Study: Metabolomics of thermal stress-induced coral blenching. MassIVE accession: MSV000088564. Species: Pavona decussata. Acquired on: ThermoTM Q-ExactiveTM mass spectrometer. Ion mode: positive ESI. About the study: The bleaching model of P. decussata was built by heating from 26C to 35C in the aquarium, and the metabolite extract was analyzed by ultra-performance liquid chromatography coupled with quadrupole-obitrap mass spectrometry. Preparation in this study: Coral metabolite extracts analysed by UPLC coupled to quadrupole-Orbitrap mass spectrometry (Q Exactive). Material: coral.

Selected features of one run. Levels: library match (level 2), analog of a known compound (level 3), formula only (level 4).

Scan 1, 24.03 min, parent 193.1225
+++ [50-100%]: 117.0701 [C9H9+ loss of C3H8O2] / 119.0858 [C9H11+ loss of C3H6O2] / 133.1014 [C10H13+ loss of C2H4O2] / 161.0961 [C11H13O+ loss of CH4O]
++ [10-50%]: 55.0547 [C4H7+] / 56.9653 / 91.0546 [C7H7+] / 105.0700 [C8H9+ loss of C4H8O2] / 107.9602 / 162.0993 / 178.1005 / 193.1221 [C12H17O2+ precursor]
+ [0-10%]: 57.0705 [C4H9+] / 59.0497 [C3H7O+] / 73.0652 [C4H9O+] / 84.9600 / 115.0756 [C6H11O2+ loss of C6H6] / 175.1471
Annotation: Composition C12H17O2+; not identified further.

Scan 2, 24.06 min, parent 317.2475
+++ [50-100%]: 317.2477 [C21H33O2+ precursor]
++ [10-50%]: 81.0703 [C6H9+] / 95.0859 [C7H11+] / 109.1017 [C8H13+] / 121.1014 [C9H13+] / 133.1012 [C10H13+] / 135.1168 [C10H15+] / 147.1169 [C11H15+] / 161.1327 [C12H17+] / 175.1480 [C13H19+] / 267.2106 [C20H27+ loss of CH6O2] / 285.2215 [C20H29O+ loss of CH4O]
+ [0-10%]: 67.0548 [C5H7+] / 93.0702 [C7H9+] / 119.0859 [C9H11+] / 123.1170 [C9H15+] / 173.1326 [C13H17+] / 189.1636 [C14H21+]
Annotation: Composition C21H33O2+; not identified further.

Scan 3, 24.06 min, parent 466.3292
+++ [50-100%]: 294.3156 [C20H40N+] / 466.3297 [C23H49NO6P+ precursor]
++ [10-50%]: 295.3188 / 312.3260 [C20H42NO+] / 448.3186 [C23H47NO5P+ loss of H2O]
+ [0-10%]: 84.0814 / 142.0260 / 155.0103 [C3H8O5P+] / 198.0526 / 313.3290 / 392.2922 [C20H43NO4P+ loss of C3H6O2] / 449.3221
Annotation: Likely formula C23H48NO6P ([M+H]+, ion C23H49NO6P+). Class: Glycerophospholipids.

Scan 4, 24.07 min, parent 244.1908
+++ [50-100%]: 81.0703 [C6H9+] / 83.0860 [C6H11+] / 97.1015 [C7H13+] / 163.1481 [C12H19+ loss of CH7NO3] / 181.1588 [C12H21O+ loss of CH5NO2]
++ [10-50%]: 57.0703 [C4H9+] / 66.9397 / 67.0547 [C5H7+] / 69.0703 [C5H9+] / 71.0860 [C5H11+] / 93.0702 [C7H9+] / 95.0860 [C7H11+] / 107.0855 [C8H11+] / 121.1015 [C9H13+] / 198.1852 [C12H24NO+ loss of CH2O2] / 226.1809 [C13H24NO2+ loss of H2O] / 231.0356 / 244.1904 [C13H26NO3+ precursor]
Annotation: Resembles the [M+H]+ spectrum of Brassylic acid (O=C(O)CCCCCCCCCCCC(=O)O, m/z 245.1747); the precursor differs by +HN -O. 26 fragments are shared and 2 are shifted. Formula C13H25NO3, [M+H]+. Reads as O replaced by NH (such as acid to amide). The scaffold is a hypothesis.

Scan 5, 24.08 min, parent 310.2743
+++ [50-100%]: 67.0548 [C5H7+] / 81.0703 [C6H9+] / 95.0858 [C7H11+]
++ [10-50%]: 65.9841 / 69.0704 [C5H9+] / 83.0859 [C6H11+] / 107.0855 [C8H11+] / 109.1014 [C8H13+] / 121.1013 [C9H13+] / 123.1170 [C9H15+] / 131.0854 [C10H11+] / 135.1169 [C10H15+] / 159.1170 [C12H15+] / 163.1117 [C11H15O+] / 243.2107 [C18H27+ loss of CH9NO2] / 261.2214 [C18H29O+ loss of CH7NO] / 268.3002 / 293.2477 [C19H33O2+ loss of NH3]
Annotation: Composition C19H36NO2+; not identified further.

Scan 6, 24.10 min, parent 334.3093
+++ [50-100%]: 67.0547 [C5H7+] / 81.0703 [C6H9+] / 95.0858 [C7H11+] / 109.1014 [C8H13+] / 317.2839 [C22H37O+ loss of NH3] / 334.3105 [C22H40NO+ precursor]
++ [10-50%]: 83.0859 [C6H11+] / 93.0702 [C7H9+] / 107.0858 [C8H11+] / 119.0858 [C9H11+] / 121.1012 [C9H13+] / 123.1170 [C9H15+] / 133.1013 [C10H13+] / 135.1168 [C10H15+] / 137.1325 [C10H17+] / 147.1168 [C11H15+] / 149.1327 [C11H17+] / 318.2869
Annotation: Composition C22H40NO+; not identified further. Class: Fatty Acyls.

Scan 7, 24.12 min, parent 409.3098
+++ [50-100%]: 189.0911 [C12H13O2+] / 409.3101 [C28H41O2+ precursor]
++ [10-50%]: 69.0705 [C5H9+] / 81.0704 [C6H9+] / 83.0860 [C6H11+] / 95.0859 [C7H11+] / 97.1015 [C7H13+] / 109.1015 [C8H13+] / 123.1169 [C9H15+] / 203.1068 [C13H15O2+] / 217.1225 [C14H17O2+] / 269.1537 [C18H21O2+] / 285.1850 [C19H25O2+] / 325.2162 [C22H29O2+ loss of C6H12]
+ [0-10%]: 55.0549 [C4H7+] / 65.0279 / 107.0858 [C8H11+] / 121.1013 [C9H13+]
Annotation: Composition C28H41O2+; not identified further.

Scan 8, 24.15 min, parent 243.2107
+++ [50-100%]: 243.2105 [C18H27+ precursor]
++ [10-50%]: 131.0856 [C10H11+] / 145.1013 [C11H13+ loss of C7H14] / 159.1170 [C12H15+ loss of C6H12] / 173.1325 [C13H17+ loss of C5H10]
+ [0-10%]: 57.0706 [C4H9+] / 64.9308 / 69.0704 [C5H9+] / 71.0861 [C5H11+] / 103.0756 / 117.0913 / 119.0858 [C9H11+] / 121.1014 [C9H13+] / 133.1013 [C10H13+] / 147.1172 [C11H15+ loss of C7H12] / 161.1326 [C12H17+ loss of C6H10] / 187.1481 [C14H19+ loss of C4H8] / 201.1635 [C15H21+ loss of C3H6]
Annotation: Composition C18H27+; not identified further.
Candidates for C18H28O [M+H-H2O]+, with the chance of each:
CCC=CCC=CCC=CC=CC(O)CC=CCC (in silico) (0.04)
CCC=CCC=CC=CC(O)CC=CCC=CCC (in silico) (0.03)
CCC=CCC=CCC=CCC=CC=CC(O)CC (in silico) (0.03)
something else (0.90)

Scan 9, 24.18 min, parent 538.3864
+++ [50-100%]: 104.1072 [C5H14NO+] / 184.0733 [C5H15NO4P+]
++ [10-50%]: 538.3862 [C27H57NO7P+ precursor]
+ [0-10%]: 60.0814 / 86.0968 [C5H12N+] / 116.0707 / 124.9998 / 185.0762 / 520.3761 [C27H55NO6P+ loss of H2O]
Annotation: Level 3: LPC 19:0 | C27H56NO7P | [M+H]+.

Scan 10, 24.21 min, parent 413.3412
+++ [50-100%]: 395.3311 [C28H43O+ loss of H2O] / 413.3423 [C28H45O2+ precursor]
++ [10-50%]: 57.0706 [C4H9+] / 69.0703 [C5H9+] / 71.0860 [C5H11+] / 81.0704 [C6H9+] / 83.0859 [C6H11+] / 95.0857 [C7H11+] / 97.1015 [C7H13+] / 109.1014 [C8H13+] / 111.1171 [C8H15+] / 139.0751 [C8H11O2+] / 145.1011 [C11H13+] / 147.1170 [C11H15+] / 269.1898 [C19H25O+] / 367.3359 [C27H43+ loss of CH2O2] / 377.3207 [C28H41+ loss of 2 H2O] / 396.3353
Annotation: Composition C28H45O2+; not identified further. Class: Steroids and steroid derivatives.
Candidates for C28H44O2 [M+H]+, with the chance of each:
1alpha-hydroxyvitamin D2, C=C1C(=CC=C2CCCC3(C)C2CCC3C(C)C=CC(C)C(C)C)CC(O)CC1O (0.11)
something else (0.89)

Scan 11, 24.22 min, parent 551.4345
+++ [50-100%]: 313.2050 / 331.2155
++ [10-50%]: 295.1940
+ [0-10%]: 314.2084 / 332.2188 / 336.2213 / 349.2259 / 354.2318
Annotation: Unassigned.

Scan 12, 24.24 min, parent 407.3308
+++ [50-100%]: 389.3201 [C29H41+ loss of H2O]
++ [10-50%]: 69.0705 [C5H9+] / 83.0859 [C6H11+] / 97.1013 [C7H13+] / 157.1009 [C12H13+] / 184.0730 / 223.1484 [C17H19+] / 249.1644 [C19H21+] / 360.3231 / 390.3250 / 407.3330 [C29H43O+ precursor]
+ [0-10%]: 57.0704 [C4H9+] / 95.0857 [C7H11+] / 109.1012 [C8H13+] / 195.1174 [C15H15+] / 221.1320 / 239.1423 / 251.1785
Annotation: Tentative composition C29H43O+. Class: Steroids and steroid derivatives.

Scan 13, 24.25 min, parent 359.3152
+++ [50-100%]: 57.0705 [C4H9+] / 71.0860 [C5H11+] / 85.1015 [C6H13+] / 95.0858 [C7H11+] / 341.3048 [C21H41O3+ loss of H2O]
++ [10-50%]: 67.0548 [C5H7+] / 69.0704 [C5H9+] / 81.0703 [C6H9+] / 83.0859 [C6H11+] / 97.1014 [C7H13+] / 109.1014 [C8H13+] / 111.1169 [C8H15+] / 123.1167 [C9H15+] / 267.2683 [C18H35O+ loss of C3H8O3] / 313.2049 / 331.2153 / 335.2470 / 342.3084
Annotation: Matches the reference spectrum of MG 18:0: C21H42O4, ion [M+H]+. Class: monoacylglycerol.

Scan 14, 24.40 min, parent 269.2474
+++ [50-100%]: 135.1169 [C10H15+] / 219.2108 [C16H27+ loss of CH6O2] / 237.2213 [C16H29O+ loss of CH4O]
++ [10-50%]: 57.0705 [C4H9+] / 69.0704 [C5H9+] / 71.0861 [C5H11+] / 81.0704 [C6H9+] / 83.0860 [C6H11+] / 95.0858 [C7H11+] / 97.0651 [C6H9O+] / 97.1015 [C7H13+] / 107.0858 [C8H11+] / 109.1015 [C8H13+] / 121.1013 [C9H13+] / 123.1171 [C9H15+] / 149.1326 / 163.1480 / 228.9786
Annotation: Composition C17H33O2+; not identified further. Class: Fatty Acyls.
Candidates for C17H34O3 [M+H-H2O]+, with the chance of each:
methyl 7-hydroxyhexadecanoate, CCCCCCCCCC(O)CCCCCC(=O)OC (0.07)
methyl 10-hydroxyhexadecanoate, CCCCCCC(O)CCCCCCCCC(=O)OC (0.07)
methyl 8-hydroxyhexadecanoate, CCCCCCCCC(O)CCCCCCC(=O)OC (0.06)
methyl 6-hydroxyhexadecanoate, CCCCCCCCCCC(O)CCCCC(=O)OC (0.05)
methyl 9-hydroxyhexadecanoate, CCCCCCCC(O)CCCCCCCC(=O)OC (0.03)
something else (0.72)

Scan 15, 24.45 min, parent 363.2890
+++ [50-100%]: 363.2889 [C23H39O3+ precursor]
++ [10-50%]: 179.1429 [C12H19O+]
+ [0-10%]: 69.0705 [C5H9+] / 71.0859 [C5H11+] / 81.0702 [C6H9+] / 83.0858 [C6H11+] / 95.0857 [C7H11+] / 99.0807 [C6H11O+] / 111.1169 [C8H15+] / 121.1012 [C9H13+] / 123.0804 [C8H11O+] / 123.1168 [C9H15+] / 133.1011 [C10H13+] / 149.1321 [C11H17+] / 159.1166 [C12H15+] / 180.1463 / 307.2264 [C19H31O3+ loss of C4H8] / 331.2626 [C22H35O2+ loss of CH4O]
Annotation: Composition C23H39O3+; not identified further.

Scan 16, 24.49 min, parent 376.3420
+++ [50-100%]: 341.3051 [C21H41O3+ loss of H2O + NH3]
++ [10-50%]: 57.0706 / 71.0861 [C5H11+] / 81.0703 [C6H9+] / 83.0859 [C6H11+] / 85.1016 [C6H13+] / 95.0859 [C7H11+] / 97.1015 [C7H13+] / 109.1014 [C8H13+] / 123.1169 [C9H15+] / 267.2682 [C18H35O+] / 342.3083
+ [0-10%]: 69.0704 / 111.1171 [C8H15+] / 137.1325 [C10H17+] / 157.1010 / 260.1190 / 285.2793 [C18H37O2+ loss of C3H9NO2]
Annotation: C21H42O4, [M+NH4]+: MG 18:0 or an isomer (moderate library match). Class: monoacylglycerol.

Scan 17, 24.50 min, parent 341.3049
+++ [50-100%]: 341.3051 [C21H41O3+ precursor]
++ [10-50%]: 57.0705 [C4H9+] / 71.0860 [C5H11+] / 85.1016 [C6H13+] / 95.0859 [C7H11+]
+ [0-10%]: 57.0342 [C3H5O+] / 67.0548 [C5H7+] / 69.0705 [C5H9+] / 81.0703 [C6H9+] / 83.0860 [C6H11+] / 97.1015 [C7H13+] / 109.1015 [C8H13+] / 111.1170 [C8H15+] / 123.1170 [C9H15+] / 267.2681 [C18H35O+ loss of C3H6O2] / 285.2791 [C18H37O2+ loss of C3H4O] / 313.2055 / 331.2156
Annotation: Composition C21H41O3+; not identified further. Class: Glycerolipids.

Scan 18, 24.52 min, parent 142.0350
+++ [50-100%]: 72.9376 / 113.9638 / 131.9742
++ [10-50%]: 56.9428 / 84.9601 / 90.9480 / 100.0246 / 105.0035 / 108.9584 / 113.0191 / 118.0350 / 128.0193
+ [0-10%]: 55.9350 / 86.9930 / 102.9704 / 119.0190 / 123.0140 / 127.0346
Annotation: No annotation.

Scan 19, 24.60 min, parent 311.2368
+++ [50-100%]: 311.2365 [C22H31O+ precursor]
++ [10-50%]: 69.0704 [C5H9+] / 83.0859 [C6H11+] / 97.1013 [C7H13+] / 293.2263 [C22H29+ loss of H2O]
+ [0-10%]: 55.0549 [C4H7+] / 57.0705 [C4H9+] / 67.0547 [C5H7+] / 71.0860 [C5H11+] / 81.0702 [C6H9+] / 95.0857 [C7H11+] / 109.1013 [C8H13+] / 111.1169 [C8H15+] / 135.1166 [C10H15+] / 149.1322 [C11H17+] / 159.0807 [C11H11O+] / 275.2732 / 293.2816
Annotation: Tentative composition C22H31O+.

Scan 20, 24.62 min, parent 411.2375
+++ [50-100%]: 69.0704 [C5H9+] / 411.2395 [C22H35O7+ precursor]
++ [10-50%]: 57.0705 [C4H9+] / 81.0703 [C6H9+] / 83.0859 [C6H11+] / 95.0860 [C7H11+] / 109.1013 [C8H13+] / 173.0965 [C12H13O+] / 191.1066 [C12H15O2+] / 269.1897 [C19H25O+] / 377.1999
+ [0-10%]: 67.0546 [C5H7+] / 71.0858 [C5H11+] / 93.0699 [C7H9+] / 107.0854 [C8H11+] / 125.1324 [C9H17+] / 285.1840 / 393.3132
Annotation: Formula C22H34O7 ([M+H]+), rings plus double bonds: 6. No structure assigned.

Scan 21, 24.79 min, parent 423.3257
+++ [50-100%]: 189.0910 [C12H13O2+] / 423.3262 [C29H43O2+ precursor]
++ [10-50%]: 69.0704 [C5H9+] / 83.0859 [C6H11+] / 95.0858 [C7H11+] / 97.1015 [C7H13+] / 109.1013 [C8H13+] / 123.1170 [C9H15+] / 137.1325 [C10H17+] / 203.1065 [C13H15O2+] / 269.1537 [C18H21O2+] / 285.1856 [C19H25O2+] / 325.2178 [C22H29O2+ loss of C7H14]
+ [0-10%]: 57.0705 [C4H9+] / 81.0702 [C6H9+] / 229.1222 [C15H17O2+] / 243.1380 [C16H19O2+] / 313.2161 [C21H29O2+]
Annotation: Likely formula C29H42O2 ([M+H]+, ion C29H43O2+). Class: Steroids and steroid derivatives.

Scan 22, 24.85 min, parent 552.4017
+++ [50-100%]: 104.1072 [C5H14NO+] / 184.0734 [C5H15NO4P+]
++ [10-50%]: 439.2027 / 440.2061 / 495.2665 / 496.2691 / 534.3916 [C28H57NO6P+ loss of H2O] / 552.4028 [C28H59NO7P+ precursor]
+ [0-10%]: 57.0705 [C4H9+] / 60.0815 [C3H10N+] / 86.0967 [C5H12N+] / 327.0772 / 369.3363 / 383.1397 / 384.1427 / 497.2727
Annotation: Fragments are those of a lysophosphatidylcholine. Mass fits LPC 20:0, C28H58NO7P, as [M+H]+. Branching and the place of the chain on the backbone are not determined.

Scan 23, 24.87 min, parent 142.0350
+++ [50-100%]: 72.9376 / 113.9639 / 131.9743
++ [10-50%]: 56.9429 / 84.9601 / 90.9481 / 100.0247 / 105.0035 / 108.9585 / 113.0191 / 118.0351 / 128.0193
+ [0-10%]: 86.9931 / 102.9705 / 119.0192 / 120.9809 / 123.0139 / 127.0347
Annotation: Unknown.

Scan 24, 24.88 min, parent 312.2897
+++ [50-100%]: 57.0706 [C4H9+] / 71.0862 [C5H11+] / 83.0860 [C6H11+] / 95.0858 [C7H11+]
++ [10-50%]: 55.0548 [C4H7+] / 57.0341 [C3H5O+] / 60.0451 [C2H6NO+] / 67.0548 [C5H7+] / 69.0704 [C5H9+] / 81.0702 [C6H9+] / 85.1015 [C6H13+] / 97.1014 [C7H13+] / 109.1015 [C8H13+] / 123.1170 [C9H15+] / 185.0265 / 239.2376 [C16H31O+ loss of C3H7NO] / 245.2266 [C18H29+ loss of CH9NO2] / 263.2369 [C18H31O+ loss of CH7NO]
Annotation: Composition C19H38NO2+; not identified further.

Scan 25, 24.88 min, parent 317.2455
+++ [50-100%]: 317.2460 [C19H34NaO2+ precursor]
++ [10-50%]: 69.0702 [C5H9+] / 83.0860 [C6H11+] / 97.1015 [C7H13+] / 111.1170 [C8H15+]
+ [0-10%]: 55.0549 [C4H7+] / 57.0704 [C4H9+] / 71.0860 [C5H11+] / 85.1017 [C6H13+] / 86.9763 / 88.8962 / 95.0859 [C7H11+] / 125.1325 [C9H17+] / 133.1012 [C10H13+] / 152.1968 / 255.2684 / 285.2194 [C18H30NaO+ loss of CH4O]
Annotation: Composition C19H34NaO2+; not identified further. Another ion of the same compound would help confirm this.

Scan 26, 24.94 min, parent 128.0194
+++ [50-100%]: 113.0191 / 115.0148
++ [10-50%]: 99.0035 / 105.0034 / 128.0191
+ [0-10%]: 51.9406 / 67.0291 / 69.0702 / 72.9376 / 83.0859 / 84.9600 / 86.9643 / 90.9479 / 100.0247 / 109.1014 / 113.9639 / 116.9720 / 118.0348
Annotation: No annotation.

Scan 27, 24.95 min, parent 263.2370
+++ [50-100%]: 245.2264 [C18H29+ loss of H2O] / 263.2369 [C18H31O+ precursor]
++ [10-50%]: 57.0706 [C4H9+] / 67.0549 [C5H7+] / 81.0704 [C6H9+] / 95.0859 [C7H11+] / 109.1014 [C8H13+] / 121.1012 [C9H13+] / 123.1167 [C9H15+] / 135.1165 [C10H15+] / 147.1165 [C11H15+] / 149.1324 [C11H17+] / 161.1323 [C12H17+]
+ [0-10%]: 83.0858 [C6H11+] / 93.0702 [C7H9+] / 133.1012 [C10H13+] / 165.1639 [C12H21+ loss of C6H10O] / 175.1483 [C13H19+ loss of C5H12O]
Annotation: Composition C18H31O+; not identified further. Class: Fatty Acyls. Possibly formed in the source.

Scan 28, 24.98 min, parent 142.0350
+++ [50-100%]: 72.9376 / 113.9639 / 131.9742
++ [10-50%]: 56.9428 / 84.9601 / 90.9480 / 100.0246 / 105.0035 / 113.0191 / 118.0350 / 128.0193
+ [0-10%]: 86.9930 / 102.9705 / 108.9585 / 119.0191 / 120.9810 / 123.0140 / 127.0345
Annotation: No confident match or formula.

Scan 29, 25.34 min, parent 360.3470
+++ [50-100%]: 75.0445 [C3H7O2+]
++ [10-50%]: 57.0341 [C3H5O+] / 57.0705 [C4H9+] / 71.0859 [C5H11+] / 83.0859 [C6H11+] / 85.1015 [C6H13+] / 97.1014 [C7H13+] / 111.1171 [C8H15+]
+ [0-10%]: 55.0548 [C4H7+] / 69.0703 [C5H9+] / 91.0549 [C7H7+] / 95.0856 / 109.0318 / 125.1324 / 146.0335 / 208.9365 / 328.2016 / 343.3204 [C21H43O3+ loss of NH3]
Annotation: Composition C21H46NO3+; not identified further.
